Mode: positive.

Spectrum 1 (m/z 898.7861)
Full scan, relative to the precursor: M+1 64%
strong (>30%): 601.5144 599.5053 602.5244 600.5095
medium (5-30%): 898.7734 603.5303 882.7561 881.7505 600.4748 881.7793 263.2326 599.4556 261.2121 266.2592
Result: [M+NH4]+ of TG 54:5, C57H100O6 (rule-based lipid annotation). Only the total of carbons and double bonds is known. tR 8.3 min. Collision energy 20.
Annotated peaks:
- 882.7561 C56H100NO6+ (loss of CH4)
- 603.5303 C39H71O4+
- 601.5144 C39H69O4+
- 599.5053 C39H67O4+

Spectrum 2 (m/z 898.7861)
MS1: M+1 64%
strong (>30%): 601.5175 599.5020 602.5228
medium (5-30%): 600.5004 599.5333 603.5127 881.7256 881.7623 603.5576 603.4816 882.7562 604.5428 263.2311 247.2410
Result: Composition C57H104NO6+; not identified further. Class: Glycerolipids. Estimated probability 0.99. tR 8.3 min. Collision energy 20.
Annotated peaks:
- 882.7562 C56H100NO6+ (loss of CH4)
- 881.7623 C57H101O6+ (loss of NH3)
- 603.5576 C36H75O6+
- 601.5175 C39H69O4+
- 600.5004 C38H66NO4+
- 599.5333 C40H71O3+
- 599.5020 C39H67O4+
- 247.2410 C18H31+

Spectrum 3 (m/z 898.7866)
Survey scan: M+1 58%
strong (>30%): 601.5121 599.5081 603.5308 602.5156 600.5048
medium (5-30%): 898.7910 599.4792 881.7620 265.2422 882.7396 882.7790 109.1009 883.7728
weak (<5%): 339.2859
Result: Composition C57H104NO6+; not identified further. Estimated probability 0.99. tR 8.3 min. Collision energy 20.
Annotated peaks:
- 898.7910 C57H104NO6+ (precursor)
- 881.7620 C57H101O6+ (loss of NH3)
- 603.5308 C39H71O4+
- 600.5048 C38H66NO4+
- 599.5081 C39H67O4+
- 339.2859 C21H39O3+
- 109.1009 C8H13+

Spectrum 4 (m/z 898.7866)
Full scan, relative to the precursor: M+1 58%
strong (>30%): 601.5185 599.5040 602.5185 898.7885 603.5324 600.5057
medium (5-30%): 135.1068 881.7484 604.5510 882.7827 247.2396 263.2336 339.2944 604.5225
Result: Composition C57H104NO6+; not identified further. Estimated probability 1.00. tR 8.3 min. Collision energy 20.
Annotated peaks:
- 898.7885 C57H104NO6+ (precursor)
- 604.5510 C35H74NO6+
- 603.5324 C39H71O4+
- 602.5185 C38H68NO4+
- 601.5185 C39H69O4+
- 599.5040 C39H67O4+
- 247.2396 C18H31+

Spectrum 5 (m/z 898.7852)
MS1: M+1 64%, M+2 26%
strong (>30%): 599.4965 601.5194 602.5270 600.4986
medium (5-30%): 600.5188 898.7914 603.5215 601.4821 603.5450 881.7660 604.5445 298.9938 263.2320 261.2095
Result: Composition C57H104NO6+; not identified further. Class: Glycerolipids. Estimated probability 0.99. tR 8.3 min. Collision energy 20.
Annotated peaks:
- 898.7914 C57H104NO6+ (precursor)
- 881.7660 C57H101O6+ (loss of NH3)
- 601.5194 C39H69O4+
- 601.4821 C38H65O5+
- 600.5188 C35H70NO6+

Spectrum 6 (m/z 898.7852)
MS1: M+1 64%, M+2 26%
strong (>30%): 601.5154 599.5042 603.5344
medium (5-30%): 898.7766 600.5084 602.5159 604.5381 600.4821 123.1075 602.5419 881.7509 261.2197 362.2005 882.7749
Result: Lipid: TG 54:5 (C57H100O6, [M+NH4]+). Sum composition; the individual chains are not resolved. tR 8.3 min. Collision energy 20.
Annotated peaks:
- 898.7766 C57H104NO6+ (precursor)
- 881.7509 C57H101O6+ (loss of NH3)
- 603.5344 C39H71O4+
- 602.5419 C35H72NO6+
- 601.5154 C39H69O4+
- 599.5042 C39H67O4+
- 261.2197 C18H29O+

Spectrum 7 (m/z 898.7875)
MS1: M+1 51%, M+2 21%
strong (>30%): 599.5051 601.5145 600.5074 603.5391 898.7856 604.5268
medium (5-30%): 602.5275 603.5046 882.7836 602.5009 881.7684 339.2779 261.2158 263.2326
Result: Composition C57H104NO6+; not identified further. Estimated probability 0.99. tR 8.3 min. Collision energy 20.
Annotated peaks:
- 898.7856 C57H104NO6+ (precursor)
- 881.7684 C57H101O6+ (loss of NH3)
- 604.5268 C38H70NO4+
- 603.5391 C39H71O4+
- 603.5046 C38H67O5+
- 601.5145 C39H69O4+
- 599.5051 C39H67O4+

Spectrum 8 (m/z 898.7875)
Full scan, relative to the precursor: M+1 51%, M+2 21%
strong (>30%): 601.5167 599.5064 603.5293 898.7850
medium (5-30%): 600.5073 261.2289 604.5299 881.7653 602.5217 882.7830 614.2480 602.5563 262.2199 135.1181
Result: Composition C57H104NO6+; not identified further. Class: Glycerolipids. Estimated probability 0.99. tR 8.3 min. Collision energy 20.
Annotated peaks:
- 898.7850 C57H104NO6+ (precursor)
- 881.7653 C57H101O6+ (loss of NH3)
- 604.5299 C38H70NO4+
- 603.5293 C39H71O4+
- 602.5563 C39H72NO3+
- 601.5167 C39H69O4+
- 599.5064 C39H67O4+
- 135.1181 C10H15+

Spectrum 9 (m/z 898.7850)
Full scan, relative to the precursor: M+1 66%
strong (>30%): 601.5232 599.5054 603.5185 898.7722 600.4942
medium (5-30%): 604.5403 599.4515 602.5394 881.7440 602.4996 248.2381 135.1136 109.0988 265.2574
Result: Composition C57H104NO6+; not identified further. Estimated probability 0.95. tR 8.3 min. Collision energy 20.
Annotated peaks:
- 602.5394 C35H72NO6+
- 601.5232 C39H69O4+
- 600.4942 C38H66NO4+
- 599.5054 C39H67O4+
- 248.2381 C17H30N+

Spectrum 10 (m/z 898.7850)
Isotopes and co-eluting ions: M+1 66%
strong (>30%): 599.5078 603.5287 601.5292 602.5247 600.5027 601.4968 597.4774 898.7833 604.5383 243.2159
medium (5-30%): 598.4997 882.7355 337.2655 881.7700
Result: Composition C57H104NO6+; not identified further. Estimated probability 0.96. tR 8.3 min. Collision energy 20.
Annotated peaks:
- 898.7833 C57H104NO6+ (precursor)
- 603.5287 C39H71O4+
- 600.5027 C38H66NO4+
- 599.5078 C39H67O4+
- 598.4997 C35H68NO6+

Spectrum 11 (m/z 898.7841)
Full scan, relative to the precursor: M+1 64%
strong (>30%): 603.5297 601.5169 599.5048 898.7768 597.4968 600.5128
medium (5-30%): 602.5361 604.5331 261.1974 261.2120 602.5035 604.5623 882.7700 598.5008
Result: Composition C57H104NO6+; not identified further. Class: Glycerolipids. Estimated probability 0.92. tR 8.4 min. Collision energy 20.
Annotated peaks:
- 898.7768 C57H104NO6+ (precursor)
- 604.5623 C39H74NO3+
- 603.5297 C39H71O4+
- 602.5361 C35H72NO6+
- 601.5169 C39H69O4+
- 599.5048 C39H67O4+

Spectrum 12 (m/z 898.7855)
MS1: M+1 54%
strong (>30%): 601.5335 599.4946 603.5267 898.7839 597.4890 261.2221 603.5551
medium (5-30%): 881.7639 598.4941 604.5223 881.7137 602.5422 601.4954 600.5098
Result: Composition C57H104NO6+; not identified further. Class: Glycerolipids. Estimated probability 0.97. tR 8.4 min. Collision energy 20.
Annotated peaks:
- 898.7839 C57H104NO6+ (precursor)
- 881.7639 C57H101O6+ (loss of NH3)
- 603.5551 C36H75O6+
- 602.5422 C35H72NO6+
- 601.5335 C36H73O6+
- 597.4890 C39H65O4+
- 261.2221 C18H29O+

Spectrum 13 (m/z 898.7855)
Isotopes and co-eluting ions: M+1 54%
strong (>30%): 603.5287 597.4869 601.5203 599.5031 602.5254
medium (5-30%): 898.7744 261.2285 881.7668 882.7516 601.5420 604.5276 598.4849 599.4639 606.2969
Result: Composition C57H104NO6+; not identified further. Class: Glycerolipids. Estimated probability 0.98. tR 8.4 min. Collision energy 20.
Annotated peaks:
- 882.7516 C56H100NO6+ (loss of CH4)
- 881.7668 C57H101O6+ (loss of NH3)
- 604.5276 C38H70NO4+
- 603.5287 C39H71O4+
- 601.5420 C36H73O6+
- 601.5203 C39H69O4+
- 599.5031 C39H67O4+
- 599.4639 C38H63O5+
- 598.4849 C38H64NO4+
- 597.4869 C39H65O4+

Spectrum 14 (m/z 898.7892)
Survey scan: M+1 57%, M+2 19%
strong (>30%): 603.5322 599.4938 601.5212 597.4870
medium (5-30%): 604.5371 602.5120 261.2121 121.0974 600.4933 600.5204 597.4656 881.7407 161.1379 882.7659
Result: Composition C57H104NO6+; not identified further. Estimated probability 0.94. tR 8.4 min. Collision energy 20.
Annotated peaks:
- 603.5322 C39H71O4+
- 602.5120 C38H68NO4+
- 601.5212 C39H69O4+
- 600.5204 C35H70NO6+
- 600.4933 C38H66NO4+
- 597.4870 C39H65O4+

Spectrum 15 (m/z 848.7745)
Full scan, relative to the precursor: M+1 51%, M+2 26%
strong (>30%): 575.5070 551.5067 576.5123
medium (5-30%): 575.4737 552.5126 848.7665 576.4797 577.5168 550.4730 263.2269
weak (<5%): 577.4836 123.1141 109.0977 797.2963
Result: C53H102NO6+; most likely C53H98O6 as [M+NH4]+. No structure assigned. Estimated probability 0.94. tR 8.5 min. Collision energy 20.
Annotated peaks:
- 848.7665 C53H102NO6+ (precursor)
- 575.5070 C37H67O4+
- 551.5067 C35H67O4+

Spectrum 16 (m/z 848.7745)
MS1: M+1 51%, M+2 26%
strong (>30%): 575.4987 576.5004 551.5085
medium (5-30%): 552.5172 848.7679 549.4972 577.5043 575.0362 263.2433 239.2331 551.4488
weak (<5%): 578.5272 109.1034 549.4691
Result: Composition C53H102NO6+; not identified further. Estimated probability 0.99. tR 8.5 min. Collision energy 20.
Annotated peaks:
- 848.7679 C53H102NO6+ (precursor)
- 576.5004 C36H66NO4+
- 575.4987 C37H67O4+
- 551.5085 C35H67O4+

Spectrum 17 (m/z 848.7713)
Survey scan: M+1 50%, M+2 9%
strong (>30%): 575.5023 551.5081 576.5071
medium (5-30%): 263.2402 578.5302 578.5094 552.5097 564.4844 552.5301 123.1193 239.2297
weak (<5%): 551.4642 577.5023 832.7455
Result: triacylglycerol; TG 50:2; C53H98O6; [M+NH4]+. tR 8.5 min. Collision energy 20.
Annotated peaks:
- 575.5023 C37H67O4+
- 552.5301 C35H70NO3+
- 551.5081 C35H67O4+
- 551.4642 C34H63O5+

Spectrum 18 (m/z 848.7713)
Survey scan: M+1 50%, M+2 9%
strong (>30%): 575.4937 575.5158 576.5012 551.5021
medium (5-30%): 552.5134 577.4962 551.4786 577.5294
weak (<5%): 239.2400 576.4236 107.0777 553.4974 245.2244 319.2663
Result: Composition C53H102NO6+; not identified further. Class: Glycerolipids. Estimated probability 0.99. tR 8.5 min. Collision energy 20.
Annotated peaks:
- 576.5012 C36H66NO4+
- 551.5021 C35H67O4+

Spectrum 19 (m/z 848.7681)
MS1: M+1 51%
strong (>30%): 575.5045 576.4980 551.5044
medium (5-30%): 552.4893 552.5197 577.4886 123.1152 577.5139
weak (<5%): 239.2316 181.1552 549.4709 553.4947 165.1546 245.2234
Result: Composition C53H102NO6+; not identified further. Estimated probability 0.99. tR 8.5 min. Collision energy 20.
Annotated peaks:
- 577.5139 C37H69O4+
- 577.4886 C36H65O5+
- 576.4980 C36H66NO4+
- 575.5045 C37H67O4+
- 551.5044 C35H67O4+
- 123.1152 C9H15+

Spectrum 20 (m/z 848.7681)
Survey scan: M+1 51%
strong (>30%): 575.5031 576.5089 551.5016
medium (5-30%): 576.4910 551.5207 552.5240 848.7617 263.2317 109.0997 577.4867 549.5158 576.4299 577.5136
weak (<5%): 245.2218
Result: [M+NH4]+ of TG 50:2, C53H98O6 (rule-based lipid annotation). Sum composition; the individual chains are not resolved. tR 8.5 min. Collision energy 20.
Annotated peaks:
- 848.7617 C53H102NO6+ (precursor)
- 577.4867 C36H65O5+
- 575.5031 C37H67O4+
- 551.5016 C35H67O4+
- 109.0997 C8H13+

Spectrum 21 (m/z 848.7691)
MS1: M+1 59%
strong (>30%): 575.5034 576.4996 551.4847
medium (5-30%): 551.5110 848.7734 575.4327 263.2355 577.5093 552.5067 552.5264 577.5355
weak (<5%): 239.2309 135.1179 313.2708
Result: Composition C53H102NO6+; not identified further. Class: Glycerolipids. Estimated probability 0.99. tR 8.5 min. Collision energy 20.
Annotated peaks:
- 848.7734 C53H102NO6+ (precursor)
- 576.4996 C36H66NO4+
- 575.5034 C37H67O4+
- 313.2708 C19H37O3+
- 263.2355 C18H31O+
- 135.1179 C10H15+

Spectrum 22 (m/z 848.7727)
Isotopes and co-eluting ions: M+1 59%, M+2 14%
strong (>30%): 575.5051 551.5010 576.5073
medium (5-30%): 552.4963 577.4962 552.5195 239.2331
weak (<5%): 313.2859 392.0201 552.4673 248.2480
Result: triacylglycerol; TG 50:2; C53H98O6; [M+NH4]+. tR 8.5 min. Collision energy 20.
Annotated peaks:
- 575.5051 C37H67O4+
- 552.4963 C34H66NO4+
- 551.5010 C35H67O4+
- 313.2859 C23H37+

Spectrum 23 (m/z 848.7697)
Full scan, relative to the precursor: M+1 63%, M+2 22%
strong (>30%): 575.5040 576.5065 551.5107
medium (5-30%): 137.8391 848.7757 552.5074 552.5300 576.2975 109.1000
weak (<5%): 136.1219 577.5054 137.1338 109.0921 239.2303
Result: [M+NH4]+ of TG 50:2, C53H98O6 (rule-based lipid annotation). Only the total of carbons and double bonds is known. tR 8.5 min. Collision energy 20.
Annotated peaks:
- 848.7757 C53H102NO6+ (precursor)
- 575.5040 C37H67O4+
- 552.5300 C35H70NO3+
- 137.1338 C10H17+
- 109.1000 C8H13+

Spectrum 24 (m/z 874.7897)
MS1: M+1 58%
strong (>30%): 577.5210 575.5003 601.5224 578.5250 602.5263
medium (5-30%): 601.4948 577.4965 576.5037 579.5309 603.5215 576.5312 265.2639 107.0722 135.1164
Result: Lipid: TG 52:3 (C55H100O6, [M+NH4]+). Only the total of carbons and double bonds is known. tR 8.5 min. Collision energy 20.
Annotated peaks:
- 601.5224 C39H69O4+
- 577.5210 C37H69O4+
- 576.5312 C37H70NO3+
- 575.5003 C37H67O4+
- 135.1164 C10H15+

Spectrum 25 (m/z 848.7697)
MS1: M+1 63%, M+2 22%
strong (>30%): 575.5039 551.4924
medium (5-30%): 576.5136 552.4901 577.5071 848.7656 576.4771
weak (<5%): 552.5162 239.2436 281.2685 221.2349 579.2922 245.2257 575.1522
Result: Composition C53H102NO6+; not identified further. Class: Glycerolipids. Estimated probability 0.99. tR 8.5 min. Collision energy 20.
Annotated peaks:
- 848.7656 C53H102NO6+ (precursor)
- 575.5039 C37H67O4+

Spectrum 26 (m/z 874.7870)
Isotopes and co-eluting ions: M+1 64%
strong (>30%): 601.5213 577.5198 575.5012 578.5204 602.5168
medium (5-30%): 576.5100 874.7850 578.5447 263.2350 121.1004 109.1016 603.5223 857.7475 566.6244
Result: Composition C55H104NO6+; not identified further. Estimated probability 1.00. tR 8.5 min. Collision energy 20.
Annotated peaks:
- 874.7850 C55H104NO6+ (precursor)
- 602.5168 C38H68NO4+
- 601.5213 C39H69O4+
- 578.5447 C37H72NO3+
- 577.5198 C37H69O4+
- 575.5012 C37H67O4+
- 566.6244 C38H80NO+
- 263.2350 C18H31O+
- 109.1016 C8H13+

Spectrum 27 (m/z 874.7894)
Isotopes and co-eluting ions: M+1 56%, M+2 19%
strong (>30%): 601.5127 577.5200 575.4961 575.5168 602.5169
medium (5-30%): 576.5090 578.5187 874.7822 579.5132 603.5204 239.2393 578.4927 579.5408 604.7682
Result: Composition C55H104NO6+; not identified further. Estimated probability 0.99. tR 8.6 min. Collision energy 20.
Annotated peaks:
- 874.7822 C55H104NO6+ (precursor)
- 601.5127 C39H69O4+
- 579.5408 C37H71O4+
- 578.5187 C36H68NO4+
- 577.5200 C37H69O4+
- 239.2393 C16H31O+

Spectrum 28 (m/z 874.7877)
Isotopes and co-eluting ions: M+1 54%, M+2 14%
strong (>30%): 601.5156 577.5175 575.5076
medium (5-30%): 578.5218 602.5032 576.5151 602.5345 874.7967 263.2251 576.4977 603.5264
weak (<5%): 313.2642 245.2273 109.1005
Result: Lipid: TG 52:3 (C55H100O6, [M+NH4]+). tR 8.6 min. Collision energy 20.
Annotated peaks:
- 602.5345 C35H72NO6+
- 601.5156 C39H69O4+
- 577.5175 C37H69O4+
- 576.5151 C33H70NO6+
- 576.4977 C36H66NO4+
- 575.5076 C37H67O4+
- 245.2273 C18H29+
- 109.1005 C8H13+

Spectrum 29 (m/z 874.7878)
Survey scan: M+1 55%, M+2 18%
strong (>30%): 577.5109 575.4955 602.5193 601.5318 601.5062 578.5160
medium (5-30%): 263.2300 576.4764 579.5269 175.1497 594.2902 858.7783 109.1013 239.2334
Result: Composition C55H104NO6+; not identified further. Estimated probability 0.96. tR 8.6 min. Collision energy 20.
Annotated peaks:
- 602.5193 C38H68NO4+
- 175.1497 C13H19+
- 109.1013 C8H13+

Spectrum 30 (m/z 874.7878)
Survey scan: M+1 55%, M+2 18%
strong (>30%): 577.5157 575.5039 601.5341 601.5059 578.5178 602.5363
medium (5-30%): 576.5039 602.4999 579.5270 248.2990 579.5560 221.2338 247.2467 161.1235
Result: Composition C55H104NO6+; not identified further. Class: Glycerolipids. Estimated probability 0.98. tR 8.6 min. Collision energy 20.
Annotated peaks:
- 602.5363 C35H72NO6+
- 601.5341 C36H73O6+
- 577.5157 C37H69O4+
- 576.5039 C36H66NO4+
- 575.5039 C37H67O4+

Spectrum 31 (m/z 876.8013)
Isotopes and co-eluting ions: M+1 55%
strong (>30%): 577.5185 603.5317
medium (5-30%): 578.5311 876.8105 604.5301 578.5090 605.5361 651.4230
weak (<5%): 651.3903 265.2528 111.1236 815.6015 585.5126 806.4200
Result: [M+NH4]+ of TG 52:2, C55H102O6 (rule-based lipid annotation). Only the total of carbons and double bonds is known. tR 8.9 min. Collision energy 20.
Annotated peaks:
- 876.8105 C55H106NO6+ (precursor)
- 604.5301 C38H70NO4+
- 603.5317 C39H71O4+
- 578.5090 C36H68NO4+
- 577.5185 C37H69O4+

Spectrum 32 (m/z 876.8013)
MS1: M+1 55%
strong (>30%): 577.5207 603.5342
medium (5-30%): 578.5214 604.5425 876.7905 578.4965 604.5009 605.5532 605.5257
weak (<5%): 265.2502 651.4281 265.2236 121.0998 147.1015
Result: triacylglycerol; TG 52:2; C55H102O6; [M+NH4]+. tR 8.9 min. Collision energy 20.
Annotated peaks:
- 605.5532 C39H73O4+
- 603.5342 C39H71O4+
- 577.5207 C37H69O4+
- 265.2502 C18H33O+

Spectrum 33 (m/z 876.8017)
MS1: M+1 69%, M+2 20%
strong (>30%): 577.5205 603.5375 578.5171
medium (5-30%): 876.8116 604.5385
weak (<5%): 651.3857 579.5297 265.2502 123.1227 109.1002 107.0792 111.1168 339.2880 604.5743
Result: Composition C55H106NO6+; not identified further. Class: Glycerolipids. Estimated probability 0.99. tR 8.9 min. Collision energy 20.
Annotated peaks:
- 876.8116 C55H106NO6+ (precursor)
- 603.5375 C39H71O4+
- 578.5171 C36H68NO4+
- 577.5205 C37H69O4+

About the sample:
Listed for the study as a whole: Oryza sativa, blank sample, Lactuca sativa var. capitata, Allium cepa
Instrument: Waters Xevo G2 Q-Tof
Run details: tissue: leaf, stem; growth med: soil (promix and vermiculite); organism: Stevia rebaudiana
Project: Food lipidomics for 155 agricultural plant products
